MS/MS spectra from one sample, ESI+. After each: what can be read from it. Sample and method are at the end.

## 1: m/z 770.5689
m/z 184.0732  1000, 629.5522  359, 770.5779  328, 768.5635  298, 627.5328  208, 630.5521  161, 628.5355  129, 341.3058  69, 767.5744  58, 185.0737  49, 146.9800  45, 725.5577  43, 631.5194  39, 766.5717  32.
The ion is C43H81NO8P+. Likely class: Glycerophospholipids. Eluted at 654 s.
Peak formulas, by exact mass: 184.0732: C5H15NO4P+; 341.3058: C21H41O3+; 627.5328: C41H71O4+; 629.5522: C41H73O4+; 630.5521: C37H77NO4P+

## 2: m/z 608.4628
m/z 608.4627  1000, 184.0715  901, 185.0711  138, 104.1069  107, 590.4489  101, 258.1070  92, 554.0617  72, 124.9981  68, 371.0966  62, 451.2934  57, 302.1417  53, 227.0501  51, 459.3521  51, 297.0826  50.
LPC 24:0, C32H66NO7P, [M+H]+; lysophosphatidylcholine by its class-specific fragments. Branching and the place of the chain on the backbone are not determined. Eluted at 557 s.
Peak formulas, by exact mass: 104.1069: C5H14NO+; 184.0715: C5H15NO4P+; 590.4489: C32H65NO6P+ (loss of H2O); 608.4627: precursor

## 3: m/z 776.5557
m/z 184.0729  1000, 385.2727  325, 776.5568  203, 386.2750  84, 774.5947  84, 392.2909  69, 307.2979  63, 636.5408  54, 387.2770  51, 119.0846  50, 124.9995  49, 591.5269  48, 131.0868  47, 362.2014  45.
The ion is C45H79NO7P+. Likely class: Glycerophospholipids. Eluted at 461 s.
Peak formulas, by exact mass: 119.0846: C9H11+; 124.9995: C2H6O4P+; 184.0729: C5H15NO4P+; 307.2979: C21H39O+; 776.5568: precursor

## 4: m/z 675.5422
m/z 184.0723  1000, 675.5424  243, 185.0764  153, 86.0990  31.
SM 32:1;O2, C37H75N2O6P, [M+H]+; sphingomyelin by its class-specific fragments. Sum composition; the individual chains are not resolved. Eluted at 547 s.
Peak formulas, by exact mass: 184.0723: C5H15NO4P+; 675.5424: precursor

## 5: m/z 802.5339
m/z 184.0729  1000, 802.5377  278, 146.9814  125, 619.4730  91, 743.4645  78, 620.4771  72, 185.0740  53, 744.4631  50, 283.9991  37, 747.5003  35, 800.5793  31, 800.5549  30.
The ion is C44H78NNaO8P+. Eluted at 667 s.
Peak formulas, by exact mass: 146.9814: C2H5NaO4P+; 619.4730: C41H63O4+; 743.4645: C41H69NaO8P+ (loss of C3H9N); 802.5377: precursor

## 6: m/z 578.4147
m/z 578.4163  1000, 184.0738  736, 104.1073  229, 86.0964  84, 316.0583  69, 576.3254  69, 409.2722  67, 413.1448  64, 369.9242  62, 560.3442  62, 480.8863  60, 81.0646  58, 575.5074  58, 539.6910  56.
lysophosphatidylcholine; LPC 22:1; C30H60NO7P; [M+H]+. Eluted at 405 s.
Peak formulas, by exact mass: 86.0964: C5H12N+; 104.1073: C5H14NO+; 409.2722: C20H42O6P+; 578.4163: precursor

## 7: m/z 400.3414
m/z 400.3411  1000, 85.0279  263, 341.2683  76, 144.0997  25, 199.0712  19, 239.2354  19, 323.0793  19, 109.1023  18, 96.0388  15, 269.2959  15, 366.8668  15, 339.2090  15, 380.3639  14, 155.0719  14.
The ion is C23H46NO4+. Eluted at 293 s.
Peak formulas, by exact mass: 85.0279: C4H5O2+; 239.2354: C16H31O+; 341.2683: C20H37O4+ (loss of C3H9N); 400.3411: precursor

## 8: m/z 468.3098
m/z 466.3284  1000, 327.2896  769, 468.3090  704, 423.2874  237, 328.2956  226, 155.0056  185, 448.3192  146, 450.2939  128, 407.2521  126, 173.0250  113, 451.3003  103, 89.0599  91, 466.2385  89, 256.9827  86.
LPE 17:0, C22H46NO7P, [M+H]+; lysophosphatidylethanolamine by its class-specific fragments. Eluted at 290 s.
Peak formulas, by exact mass: 89.0599: C4H9O2+; 327.2896: C20H39O3+; 407.2521: C20H40O6P+ (loss of C2H7NO); 423.2874: C21H44O6P+ (loss of CH3NO); 450.2939: C22H45NO6P+ (loss of H2O); 468.3090: precursor

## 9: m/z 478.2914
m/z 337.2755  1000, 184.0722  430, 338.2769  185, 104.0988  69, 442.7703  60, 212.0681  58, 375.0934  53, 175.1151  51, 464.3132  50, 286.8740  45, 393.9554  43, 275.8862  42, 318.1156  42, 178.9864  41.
The ion is C23H45NO7P+. Eluted at 241 s.
Peak formulas, by exact mass: 184.0722: C5H15NO4P+; 212.0681: C6H15NO5P+

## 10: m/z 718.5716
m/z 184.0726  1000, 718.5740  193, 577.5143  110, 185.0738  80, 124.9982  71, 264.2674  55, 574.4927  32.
ether phosphatidylcholine; PC O-32:1; C40H80NO7P; [M+H]+. Eluted at 653 s.
Peak formulas, by exact mass: 124.9982: C2H6O4P+; 184.0726: C5H15NO4P+; 264.2674: C18H34N+; 577.5143: C37H69O4+; 718.5740: precursor

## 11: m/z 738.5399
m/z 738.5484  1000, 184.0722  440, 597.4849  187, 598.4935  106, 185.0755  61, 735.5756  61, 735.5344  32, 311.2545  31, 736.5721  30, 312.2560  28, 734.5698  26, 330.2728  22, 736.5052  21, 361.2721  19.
Lipid: PC O-34:5 (C42H76NO7P, [M+H]+). Eluted at 625 s.
Peak formulas, by exact mass: 184.0722: C5H15NO4P+; 361.2721: C23H37O3+; 598.4935: C35H69NO4P+; 738.5484: precursor

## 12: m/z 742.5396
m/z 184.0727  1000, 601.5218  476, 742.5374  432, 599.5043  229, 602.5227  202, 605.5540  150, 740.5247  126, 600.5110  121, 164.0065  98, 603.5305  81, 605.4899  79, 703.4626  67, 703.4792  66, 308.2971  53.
The ion is C41H77NO8P+. Likely class: Glycerophospholipids. Eluted at 736 s.
Peak formulas, by exact mass: 184.0727: C5H15NO4P+; 599.5043: C39H67O4+; 600.5110: C35H71NO4P+; 601.5218: C39H69O4+; 603.5305: C39H71O4+; 605.4899: C34H70O6P+; 742.5374: precursor

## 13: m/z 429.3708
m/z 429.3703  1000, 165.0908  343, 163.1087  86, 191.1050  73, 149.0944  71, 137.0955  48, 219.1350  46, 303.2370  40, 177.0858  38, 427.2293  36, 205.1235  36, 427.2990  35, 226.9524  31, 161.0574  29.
The ion is C29H49O2+. Eluted at 675 s.
Peak formulas, by exact mass: 137.0955: C9H13O+; 165.0908: C10H13O2+; 191.1050: C12H15O2+; 429.3703: precursor

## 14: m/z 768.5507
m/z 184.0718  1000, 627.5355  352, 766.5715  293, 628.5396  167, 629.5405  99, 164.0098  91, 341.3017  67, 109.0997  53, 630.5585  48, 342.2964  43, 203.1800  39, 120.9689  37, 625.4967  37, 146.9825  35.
The ion is C43H79NO8P+. Likely class: Glycerophospholipids. Eluted at 596 s.
Peak formulas, by exact mass: 109.0997: C8H13+; 164.0098: C4H7NO4P+; 184.0718: C5H15NO4P+; 341.3017: C21H41O3+; 627.5355: C41H71O4+

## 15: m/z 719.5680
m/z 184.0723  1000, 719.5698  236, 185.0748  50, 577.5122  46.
Ion C39H80N2O7P+, likely [M+H]+ of C39H79N2O7P; structure open. Eluted at 600 s.
Peak formulas, by exact mass: 184.0723: C5H15NO4P+; 719.5698: precursor

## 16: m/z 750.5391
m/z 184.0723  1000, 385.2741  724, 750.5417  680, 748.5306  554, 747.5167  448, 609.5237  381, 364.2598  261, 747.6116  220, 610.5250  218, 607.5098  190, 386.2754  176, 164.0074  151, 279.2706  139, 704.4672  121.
The ion is C43H77NO7P+. Eluted at 715 s.
Peak formulas, by exact mass: 184.0723: C5H15NO4P+; 385.2741: C25H37O3+; 607.5098: C41H67O3+; 609.5237: C41H69O3+; 750.5417: precursor

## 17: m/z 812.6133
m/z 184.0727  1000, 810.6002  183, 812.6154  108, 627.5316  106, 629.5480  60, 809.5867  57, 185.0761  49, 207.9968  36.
Fragments are those of a phosphatidylcholine. Mass fits PC 38:3, C46H86NO8P, as [M+H]+. Eluted at 591 s.
Peak formulas, by exact mass: 184.0727: C5H15NO4P+; 627.5316: C41H71O4+; 629.5480: C41H73O4+; 812.6154: precursor

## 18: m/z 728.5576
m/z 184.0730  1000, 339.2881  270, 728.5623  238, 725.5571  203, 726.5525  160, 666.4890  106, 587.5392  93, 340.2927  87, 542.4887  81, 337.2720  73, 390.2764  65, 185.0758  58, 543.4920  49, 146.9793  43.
The ion is C41H79NO7P+. Likely class: Glycerophospholipids. Eluted at 668 s.
Peak formulas, by exact mass: 184.0730: C5H15NO4P+; 337.2720: C21H37O3+; 339.2881: C21H39O3+; 587.5392: C39H71O3+; 728.5623: precursor

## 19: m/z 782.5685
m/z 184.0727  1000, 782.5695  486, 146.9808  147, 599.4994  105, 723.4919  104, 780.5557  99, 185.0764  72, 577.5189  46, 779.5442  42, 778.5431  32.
[M+Na]+ of C42H82NO8P. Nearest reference: PC 34:1; the fit is partial. Eluted at 722 s.
Peak formulas, by exact mass: 146.9808: C2H5NaO4P+; 723.4919: C39H73NaO8P+ (loss of C3H9N); 782.5695: precursor

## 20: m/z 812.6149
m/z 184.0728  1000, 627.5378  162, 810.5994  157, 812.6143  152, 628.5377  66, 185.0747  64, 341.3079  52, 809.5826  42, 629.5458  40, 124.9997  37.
PC 38:3, C46H86NO8P, [M+H]+; phosphatidylcholine by its class-specific fragments. Eluted at 623 s.
Peak formulas, by exact mass: 184.0728: C5H15NO4P+; 628.5377: C37H75NO4P+; 629.5458: C41H73O4+; 812.6143: precursor

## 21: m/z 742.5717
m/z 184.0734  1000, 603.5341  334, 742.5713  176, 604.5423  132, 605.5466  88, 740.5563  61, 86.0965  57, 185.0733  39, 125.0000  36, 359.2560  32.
Level 3: PC O-34:3 | C42H80NO7P | [M+H]+. Eluted at 622 s.
Peak formulas, by exact mass: 86.0965: C5H12N+; 184.0734: C5H15NO4P+; 603.5341: C39H71O4+; 604.5423: C35H75NO4P+; 605.5466: C39H73O4+; 742.5713: precursor

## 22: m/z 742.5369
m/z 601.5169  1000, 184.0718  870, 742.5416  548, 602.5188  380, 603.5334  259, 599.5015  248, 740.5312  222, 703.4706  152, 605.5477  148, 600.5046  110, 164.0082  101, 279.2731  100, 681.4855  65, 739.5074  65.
The ion is C41H77NO8P+. Likely class: Glycerophospholipids. Eluted at 716 s.
Peak formulas, by exact mass: 184.0718: C5H15NO4P+; 599.5015: C39H67O4+; 601.5169: C39H69O4+; 603.5334: C39H71O4+; 605.5477: C39H73O4+; 681.4855: C39H70O7P+ (loss of C2H7NO); 742.5416: precursor

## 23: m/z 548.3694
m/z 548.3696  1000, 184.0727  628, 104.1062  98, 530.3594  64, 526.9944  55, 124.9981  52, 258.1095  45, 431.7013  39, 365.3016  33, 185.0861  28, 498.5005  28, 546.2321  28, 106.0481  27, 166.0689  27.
Lipid: LPC 20:2 (C28H54NO7P, [M+H]+). Eluted at 299 s.
Peak formulas, by exact mass: 104.1062: C5H14NO+; 184.0727: C5H15NO4P+; 258.1095: C8H21NO6P+; 365.3016: C23H41O3+; 530.3594: C28H53NO6P+ (loss of H2O); 548.3696: precursor

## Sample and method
Organism: Mus musculus
Acquired on: maXis
Health: autism spectrum disorder model
Dataset: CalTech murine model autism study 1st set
